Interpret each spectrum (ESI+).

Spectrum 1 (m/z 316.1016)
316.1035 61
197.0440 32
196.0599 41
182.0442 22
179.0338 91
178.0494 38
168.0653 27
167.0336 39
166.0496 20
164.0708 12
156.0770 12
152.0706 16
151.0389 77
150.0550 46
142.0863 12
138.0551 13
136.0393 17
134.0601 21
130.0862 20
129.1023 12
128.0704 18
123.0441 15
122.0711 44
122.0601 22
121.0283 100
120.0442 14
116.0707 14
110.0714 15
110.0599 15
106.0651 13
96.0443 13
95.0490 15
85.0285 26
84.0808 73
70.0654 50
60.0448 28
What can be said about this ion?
Best ion formula, uncertain: C13H18NO8+. Confidence 0.76. Retention 0.4 min.
Candidates for C13H19NO9 [M+H-H2O]+, with the chance of each: 0.12 5-N-Acetyl-9-O-acetyl-2-deoxy-2,3-didehydro-neuraminic acid, CC(=O)NC1C(O)C=C(C(=O)O)OC1C(O)C(O)COC(C)=O; 0.88 not listed
Fragment ions: 316.1035 precursor; 197.0440 C9H9O5+; 196.0599 C9H10NO4+; 182.0442 C8H8NO4+; 179.0338 C9H7O4+; 178.0494 C9H8NO3+; 168.0653 C8H10NO3+; 167.0336 C8H7O4+; 166.0496 C8H8NO3+; 164.0708 C9H10NO2+; 152.0706 C8H10NO2+; 151.0389 C8H7O3+; 150.0550 C8H8NO2+; 142.0863 C7H12NO2+; 138.0551 C7H8NO2+; 136.0393 C7H6NO2+; 134.0601 C8H8NO+; 130.0862 C6H12NO2+; 128.0704 C6H10NO2+; 123.0441 C7H7O2+; 122.0601 C7H8NO+; 121.0283 C7H5O2+; 120.0442 C7H6NO+; 116.0707 C5H10NO2+; 110.0599 C6H8NO+; 106.0651 C7H8N+; 96.0443 C5H6NO+; 95.0490 C6H7O+; 85.0285 C4H5O2+; 84.0808 C5H10N+; 70.0654 C4H8N+; 60.0448 C2H6NO+

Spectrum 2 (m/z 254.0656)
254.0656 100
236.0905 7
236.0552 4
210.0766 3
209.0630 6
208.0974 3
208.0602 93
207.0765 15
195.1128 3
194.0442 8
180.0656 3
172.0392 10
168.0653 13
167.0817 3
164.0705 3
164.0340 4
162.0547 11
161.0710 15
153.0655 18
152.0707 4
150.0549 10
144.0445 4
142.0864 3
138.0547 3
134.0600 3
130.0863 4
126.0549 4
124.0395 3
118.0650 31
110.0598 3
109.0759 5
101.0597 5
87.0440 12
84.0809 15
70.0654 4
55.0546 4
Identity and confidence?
Likely formula C11H11NO6 ([M+H]+, ion C11H12NO6+). Confidence 0.78. Retention 0.4 min.
Fragment ions: 254.0656 precursor; 236.0552 C11H10NO5+ (loss of H2O); 208.0602 C10H10NO4+ (loss of CH2O2); 194.0442 C9H8NO4+ (loss of C2H4O2); 172.0392 C10H6NO2+ (loss of CH6O4); 168.0653 C8H10NO3+ (loss of C3H2O3); 164.0340 C8H6NO3+ (loss of C3H6O3); 162.0547 C9H8NO2+ (loss of C2H4O4); 152.0707 C8H10NO2+; 150.0549 C8H8NO2+; 144.0445 C9H6NO+; 126.0549 C6H8NO2+; 118.0650 C8H8N+; 101.0597 C5H9O2+; 87.0440 C4H7O2+; 70.0654 C4H8N+

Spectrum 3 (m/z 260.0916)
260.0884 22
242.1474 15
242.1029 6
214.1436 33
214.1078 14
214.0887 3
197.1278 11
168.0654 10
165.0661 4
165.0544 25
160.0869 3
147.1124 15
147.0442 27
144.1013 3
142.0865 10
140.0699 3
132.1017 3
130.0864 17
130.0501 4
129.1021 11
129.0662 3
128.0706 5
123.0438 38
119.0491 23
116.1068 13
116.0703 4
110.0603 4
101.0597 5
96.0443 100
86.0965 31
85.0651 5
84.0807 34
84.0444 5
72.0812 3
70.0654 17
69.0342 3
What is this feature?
Best ion formula, uncertain: C14H14NO4+. Confidence 0.56. Retention 0.5 min.
Candidates for C14H14NO4 [M]+, with the chance of each: 0.12 O=C(O)C(Cc1ccc(O)cc1)[n+]1cccc(O)c1 (in silico); 0.88 not listed
Fragment ions: 168.0654 C8H10NO3+ (loss of C6H4O); 165.0544 C9H9O3+ (loss of C5H5NO); 147.0442 C9H7O2+; 130.0501 C5H8NO3+; 128.0706 C6H10NO2+; 123.0438 C7H7O2+; 119.0491 C8H7O+; 110.0603 C6H8NO+; 101.0597 C5H9O2+; 96.0443 C5H6NO+; 85.0651 C5H9O+; 84.0444 C4H6NO+; 70.0654 C4H8N+

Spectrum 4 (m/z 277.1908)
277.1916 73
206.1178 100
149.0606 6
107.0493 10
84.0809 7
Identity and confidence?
Likely formula C16H24N2O2 ([M+H]+, ion C16H25N2O2+). Confidence 0.91. Retention 1.0 min.
Candidates for C16H24N2O2 [M+H]+, with the chance of each: 0.21 O=C(CCc1ccc(O)cc1)NCCCN1CCCC1 (in silico); 0.79 not listed
Fragment ions: 277.1916 precursor; 206.1178 C12H16NO2+ (loss of C4H9N); 149.0606 C9H9O2+; 107.0493 C7H7O+; 84.0809 C5H10N+

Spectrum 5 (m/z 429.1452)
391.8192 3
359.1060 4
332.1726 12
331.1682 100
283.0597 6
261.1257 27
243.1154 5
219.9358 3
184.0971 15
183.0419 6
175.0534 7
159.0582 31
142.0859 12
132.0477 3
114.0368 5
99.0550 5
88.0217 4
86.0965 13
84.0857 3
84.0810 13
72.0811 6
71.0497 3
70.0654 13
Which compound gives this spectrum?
Likely formula C15H29N2O8PS ([M+H]+, ion C15H30N2O8PS+). Class: Carboxylic acids and derivatives. Confidence 0.95. Retention 2.9 min.
Candidates for C15H29N2O8PS [M+H]+, with the chance of each: 0.48 butanoyl-4'-phosphopantetheine, CCCC(=O)SCCNC(=O)CCNC(=O)C(O)C(C)(C)COP(=O)(O)O; 0.52 not listed
Fragment ions: 331.1682 C15H27N2O4S+ (loss of H3PO4); 184.0971 C9H14NO3+; 183.0419 C5H12O5P+; 159.0582 C6H11N2OS+; 142.0859 C7H12NO2+; 114.0368 C5H8NS+; 99.0550 C4H7N2O+; 88.0217 C3H6NS+; 86.0965 C5H12N+; 84.0810 C5H10N+; 72.0811 C4H10N+; 70.0654 C4H8N+

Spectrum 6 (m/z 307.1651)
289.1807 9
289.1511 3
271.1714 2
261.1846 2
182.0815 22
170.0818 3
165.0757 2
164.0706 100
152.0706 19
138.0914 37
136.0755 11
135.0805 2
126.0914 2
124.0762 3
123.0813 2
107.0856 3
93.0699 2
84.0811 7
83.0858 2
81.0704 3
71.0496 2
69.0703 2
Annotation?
Best ion formula, uncertain: C16H23N2O4+. Confidence 0.72. Retention 3.0 min.
Fragment ions: 182.0815 C9H12NO3+; 164.0706 C9H10NO2+; 152.0706 C8H10NO2+; 138.0914 C8H12NO+; 136.0755 C8H10NO+; 84.0811 C5H10N+

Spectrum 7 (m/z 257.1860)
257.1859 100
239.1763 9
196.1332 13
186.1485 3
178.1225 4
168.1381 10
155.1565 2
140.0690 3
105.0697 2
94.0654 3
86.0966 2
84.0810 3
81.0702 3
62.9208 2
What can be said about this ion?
Ion formula C13H25N2O3+; adduct and structure open. Confidence 0.99. Retention 3.0 min.
Fragment ions: 257.1859 precursor; 239.1763 C13H23N2O2+ (loss of H2O); 196.1332 C11H18NO2+ (loss of C2H7NO); 186.1485 C10H20NO2+ (loss of C3H5NO); 178.1225 C11H16NO+ (loss of C2H9NO2); 168.1381 C10H18NO+ (loss of C3H7NO2); 105.0697 C8H9+; 94.0654 C6H8N+; 86.0966 C5H12N+; 84.0810 C5H10N+; 81.0702 C6H9+

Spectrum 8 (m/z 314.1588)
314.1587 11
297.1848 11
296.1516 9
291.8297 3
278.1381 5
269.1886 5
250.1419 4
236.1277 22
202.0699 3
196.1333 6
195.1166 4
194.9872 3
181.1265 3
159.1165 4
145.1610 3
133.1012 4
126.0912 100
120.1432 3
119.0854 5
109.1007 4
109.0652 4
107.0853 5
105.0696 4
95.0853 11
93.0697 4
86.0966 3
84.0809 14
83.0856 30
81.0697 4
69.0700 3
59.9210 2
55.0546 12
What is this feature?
Ion formula C15H24NO6+; adduct and structure open. Class: Carboxylic acids and derivatives. Confidence 0.97. Retention 3.3 min.
Fragment ions: 314.1587 precursor; 278.1381 C15H20NO4+ (loss of 2 H2O); 236.1277 C13H18NO3+ (loss of C2H6O3); 196.1333 C11H18NO2+; 133.1012 C10H13+; 126.0912 C7H12NO+; 119.0854 C9H11+; 109.1007 C8H13+; 109.0652 C7H9O+; 107.0853 C8H11+; 95.0853 C7H11+; 84.0809 C5H10N+; 83.0856 C6H11+; 81.0697 C6H9+; 55.0546 C4H7+

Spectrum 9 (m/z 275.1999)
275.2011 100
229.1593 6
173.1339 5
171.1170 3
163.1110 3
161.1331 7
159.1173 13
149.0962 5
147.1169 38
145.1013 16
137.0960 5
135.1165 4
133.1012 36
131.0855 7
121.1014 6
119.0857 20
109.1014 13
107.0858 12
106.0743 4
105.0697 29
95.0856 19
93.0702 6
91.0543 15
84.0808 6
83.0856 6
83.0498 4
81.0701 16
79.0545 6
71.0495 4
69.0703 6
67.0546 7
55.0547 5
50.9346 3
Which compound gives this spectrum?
FA 18:4;O, C18H28O3, [M+H-H2O]+ (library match). Class: fatty acid. Retention 3.4 min.
Fragment ions: 275.2011 precursor; 171.1170 C13H15+; 163.1110 C11H15O+; 161.1331 C12H17+; 159.1173 C12H15+; 149.0962 C10H13O+; 147.1169 C11H15+; 145.1013 C11H13+; 137.0960 C9H13O+; 135.1165 C10H15+; 133.1012 C10H13+; 131.0855 C10H11+; 121.1014 C9H13+; 119.0857 C9H11+; 109.1014 C8H13+; 107.0858 C8H11+; 105.0697 C8H9+; 95.0856 C7H11+; 93.0702 C7H9+; 91.0543 C7H7+; 83.0856 C6H11+; 81.0701 C6H9+; 79.0545 C6H7+; 69.0703 C5H9+; 67.0546 C5H7+; 55.0547 C4H7+

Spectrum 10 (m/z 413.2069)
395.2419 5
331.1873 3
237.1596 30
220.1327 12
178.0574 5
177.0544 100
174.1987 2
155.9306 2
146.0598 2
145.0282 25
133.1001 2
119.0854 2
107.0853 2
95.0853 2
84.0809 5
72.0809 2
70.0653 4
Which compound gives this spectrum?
Likely formula C23H28N2O5 ([M+H]+, ion C23H29N2O5+). Class: Cinnamic acids and derivatives. Confidence 0.91. Retention 3.6 min.
Candidates for C23H28N2O5 [M+H]+, with the chance of each: 0.16 COc1cc(C=CC(=O)NCCCCNC(=O)CCc2ccc(O)cc2)ccc1O (in silico); 0.04 COc1cc(C=CC(=O)N(CCCCN)C(=O)CCc2ccc(O)cc2)ccc1O (in silico); 0.80 not listed
Fragment ions: 237.1596 C13H21N2O2+; 220.1327 C13H18NO2+; 177.0544 C10H9O3+; 145.0282 C9H5O2+; 84.0809 C5H10N+; 70.0653 C4H8N+

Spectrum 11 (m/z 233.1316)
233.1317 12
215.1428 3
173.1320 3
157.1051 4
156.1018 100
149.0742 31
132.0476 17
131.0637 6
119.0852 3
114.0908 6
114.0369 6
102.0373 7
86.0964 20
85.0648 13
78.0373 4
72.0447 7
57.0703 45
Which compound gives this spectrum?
Likely formula C10H20N2O2S ([M+H]+, ion C10H21N2O2S+). Class: Carboxylic acids and derivatives. Confidence 0.99. Retention 3.8 min.
Candidates for C10H20N2O2S [M+H]+, with the chance of each: 0.15 CCC(C)C(=O)NCCC(=O)NCCS (in silico); 0.85 not listed
Fragment ions: 233.1317 precursor; 156.1018 C8H14NO2+ (loss of C2H7NS); 149.0742 C5H13N2OS+ (loss of C5H8O); 132.0476 C5H10NOS+; 131.0637 C5H11N2S+; 114.0908 C6H12NO+; 114.0369 C5H8NS+; 102.0373 C4H8NS+; 86.0964 C5H12N+; 85.0648 C5H9O+; 72.0447 C3H6NO+; 57.0703 C4H9+

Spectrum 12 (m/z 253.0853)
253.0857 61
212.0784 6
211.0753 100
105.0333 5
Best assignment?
Ion formula C16H13O3+; adduct and structure open. Confidence 0.99. Retention 3.9 min.
Fragment ions: 253.0857 precursor; 211.0753 C14H11O2+ (loss of C2H2O); 105.0333 C7H5O+

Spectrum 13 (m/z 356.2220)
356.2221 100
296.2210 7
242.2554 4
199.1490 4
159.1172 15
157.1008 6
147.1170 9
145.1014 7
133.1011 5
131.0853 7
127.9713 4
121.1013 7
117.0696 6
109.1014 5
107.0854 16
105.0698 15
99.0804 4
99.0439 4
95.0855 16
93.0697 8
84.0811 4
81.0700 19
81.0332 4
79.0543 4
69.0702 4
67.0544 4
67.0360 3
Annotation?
Best ion formula, uncertain: C22H30NO3+. Confidence 0.53. Retention 4.0 min.
Fragment ions: 356.2221 precursor; 199.1490 C15H19+; 159.1172 C12H15+; 157.1008 C12H13+; 147.1170 C11H15+; 145.1014 C11H13+; 133.1011 C10H13+; 131.0853 C10H11+; 121.1013 C9H13+; 117.0696 C9H9+; 109.1014 C8H13+; 107.0854 C8H11+; 105.0698 C8H9+; 99.0804 C6H11O+; 99.0439 C5H7O2+; 95.0855 C7H11+; 93.0697 C7H9+; 84.0811 C5H10N+; 81.0700 C6H9+; 81.0332 C5H5O+; 79.0543 C6H7+; 69.0702 C5H9+; 67.0544 C5H7+

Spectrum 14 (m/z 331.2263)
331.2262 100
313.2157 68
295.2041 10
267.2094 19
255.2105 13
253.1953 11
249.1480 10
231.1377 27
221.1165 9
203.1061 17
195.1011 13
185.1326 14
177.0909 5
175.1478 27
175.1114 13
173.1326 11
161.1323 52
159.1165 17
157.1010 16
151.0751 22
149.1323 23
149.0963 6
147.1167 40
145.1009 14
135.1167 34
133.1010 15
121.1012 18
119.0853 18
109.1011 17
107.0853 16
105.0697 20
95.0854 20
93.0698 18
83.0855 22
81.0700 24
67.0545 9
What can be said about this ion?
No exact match. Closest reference: Muricholic acid, CC(CCC(=O)O)C1CCC2C3C(O)C(O)C4CC(O)CCC4(C)C3CCC12C ([M+H-2H2O]+ 373.2737), shifted by -42.0470 (-C3H6). That gives C21H31O3+. The formula is firmer than the structure. Retention 4.2 min.
Fragment ions: 331.2262 precursor; 313.2157 C21H29O2+ (loss of H2O); 255.2105 C19H27+ (loss of C2H4O3); 203.1061 C13H15O2+; 185.1326 C14H17+; 175.1478 C13H19+; 175.1114 C12H15O+; 173.1326 C13H17+; 161.1323 C12H17+; 159.1165 C12H15+; 157.1010 C12H13+; 151.0751 C9H11O2+; 149.1323 C11H17+; 147.1167 C11H15+; 145.1009 C11H13+; 135.1167 C10H15+; 133.1010 C10H13+; 121.1012 C9H13+; 119.0853 C9H11+; 109.1011 C8H13+; 107.0853 C8H11+; 105.0697 C8H9+; 95.0854 C7H11+; 93.0698 C7H9+; 83.0855 C6H11+; 81.0700 C6H9+; 67.0545 C5H7+

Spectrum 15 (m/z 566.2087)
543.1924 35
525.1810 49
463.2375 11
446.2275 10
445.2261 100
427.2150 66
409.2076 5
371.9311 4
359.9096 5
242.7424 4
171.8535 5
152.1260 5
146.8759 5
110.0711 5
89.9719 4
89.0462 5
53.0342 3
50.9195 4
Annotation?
Not annotated. Retention 4.2 min.

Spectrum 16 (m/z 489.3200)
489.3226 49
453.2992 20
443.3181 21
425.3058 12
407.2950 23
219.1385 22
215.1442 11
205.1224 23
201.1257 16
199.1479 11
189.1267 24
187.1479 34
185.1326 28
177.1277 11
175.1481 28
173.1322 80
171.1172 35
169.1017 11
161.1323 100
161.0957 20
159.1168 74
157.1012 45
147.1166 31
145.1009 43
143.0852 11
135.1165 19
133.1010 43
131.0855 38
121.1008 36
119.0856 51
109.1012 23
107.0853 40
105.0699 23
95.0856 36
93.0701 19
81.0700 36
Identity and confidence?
Ion formula C29H45O6+; adduct and structure open. Class: Prenol lipids. Confidence 1.00. Retention 4.2 min.
Fragment ions: 489.3226 precursor; 453.2992 C29H41O4+ (loss of 2 H2O); 425.3058 C28H41O3+ (loss of CH2O2 + H2O); 407.2950 C28H39O2+ (loss of CH6O4); 219.1385 C14H19O2+; 205.1224 C13H17O2+; 199.1479 C15H19+; 189.1267 C13H17O+; 187.1479 C14H19+; 185.1326 C14H17+; 177.1277 C12H17O+; 175.1481 C13H19+; 173.1322 C13H17+; 171.1172 C13H15+; 169.1017 C13H13+; 161.1323 C12H17+; 161.0957 C11H13O+; 159.1168 C12H15+; 157.1012 C12H13+; 147.1166 C11H15+; 145.1009 C11H13+; 143.0852 C11H11+; 135.1165 C10H15+; 133.1010 C10H13+; 131.0855 C10H11+; 121.1008 C9H13+; 119.0856 C9H11+; 109.1012 C8H13+; 107.0853 C8H11+; 105.0699 C8H9+; 95.0856 C7H11+; 93.0701 C7H9+; 81.0700 C6H9+

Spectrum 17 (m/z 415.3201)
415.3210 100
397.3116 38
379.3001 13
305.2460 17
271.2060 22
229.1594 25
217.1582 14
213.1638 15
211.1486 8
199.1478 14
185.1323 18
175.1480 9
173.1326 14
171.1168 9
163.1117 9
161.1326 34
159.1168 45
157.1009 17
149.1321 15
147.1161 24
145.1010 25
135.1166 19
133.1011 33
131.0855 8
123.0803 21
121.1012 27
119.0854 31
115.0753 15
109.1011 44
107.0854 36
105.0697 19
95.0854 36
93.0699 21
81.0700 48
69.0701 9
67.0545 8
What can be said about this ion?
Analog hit: cholestan-6-oxo-3,5-diol (LMST01010126) | CC(C)CCCC(C)C1CCC2C3CC(=O)C4(O)CC(O)CCC4(C)C3CCC12C | [M+H-H2O]+ | delta +13.9793 | +O -H2. Ion formula C27H43O3+. The link is tentative. Retention 4.2 min.
Fragment ions: 415.3210 precursor; 397.3116 C27H41O2+ (loss of H2O); 379.3001 C27H39O+ (loss of 2 H2O); 213.1638 C16H21+; 211.1486 C16H19+; 199.1478 C15H19+; 185.1323 C14H17+; 173.1326 C13H17+; 171.1168 C13H15+; 163.1117 C11H15O+; 161.1326 C12H17+; 159.1168 C12H15+; 157.1009 C12H13+; 149.1321 C11H17+; 147.1161 C11H15+; 145.1010 C11H13+; 135.1166 C10H15+; 133.1011 C10H13+; 131.0855 C10H11+; 123.0803 C8H11O+; 121.1012 C9H13+; 119.0854 C9H11+; 109.1011 C8H13+; 107.0854 C8H11+; 105.0697 C8H9+; 95.0854 C7H11+; 93.0699 C7H9+; 81.0700 C6H9+; 69.0701 C5H9+; 67.0545 C5H7+

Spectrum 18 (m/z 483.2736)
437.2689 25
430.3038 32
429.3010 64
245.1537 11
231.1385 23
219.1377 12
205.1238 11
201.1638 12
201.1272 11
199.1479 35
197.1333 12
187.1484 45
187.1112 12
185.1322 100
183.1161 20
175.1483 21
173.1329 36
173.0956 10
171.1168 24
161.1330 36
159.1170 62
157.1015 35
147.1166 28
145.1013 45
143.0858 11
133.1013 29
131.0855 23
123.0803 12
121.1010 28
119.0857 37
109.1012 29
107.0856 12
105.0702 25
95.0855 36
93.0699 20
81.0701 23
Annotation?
Ion formula C29H39O6+; adduct and structure open. Confidence 0.91. Retention 4.5 min.
Fragment ions: 437.2689 C28H37O4+ (loss of CH2O2); 245.1537 C16H21O2+; 231.1385 C15H19O2+; 219.1377 C14H19O2+; 201.1638 C15H21+; 201.1272 C14H17O+; 199.1479 C15H19+; 197.1333 C15H17+; 187.1484 C14H19+; 187.1112 C13H15O+; 185.1322 C14H17+; 183.1161 C14H15+; 175.1483 C13H19+; 173.1329 C13H17+; 173.0956 C12H13O+; 171.1168 C13H15+; 161.1330 C12H17+; 159.1170 C12H15+; 157.1015 C12H13+; 147.1166 C11H15+; 145.1013 C11H13+; 143.0858 C11H11+; 133.1013 C10H13+; 131.0855 C10H11+; 123.0803 C8H11O+; 121.1010 C9H13+; 119.0857 C9H11+; 109.1012 C8H13+; 107.0856 C8H11+; 105.0702 C8H9+; 95.0855 C7H11+; 93.0699 C7H9+; 81.0701 C6H9+

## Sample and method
Species: Mus musculus
Acquired on: Q Exactive
Preparation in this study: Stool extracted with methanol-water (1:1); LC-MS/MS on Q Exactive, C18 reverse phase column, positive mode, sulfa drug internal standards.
Time: pre sleep deprivation
Treatment: BBS (control)
Strain: C57BL/6N
Sleep: ad libitum
Latitude and longitude as deposited: 42.06 N, 87.67 W
Method: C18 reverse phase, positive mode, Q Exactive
Material: stool
Extract: methanol-water (1:1)
Dataset: ONR Primary - Stool
Keywords: sleep, GNPS, ONR, Stool, Metabolomics
Accession: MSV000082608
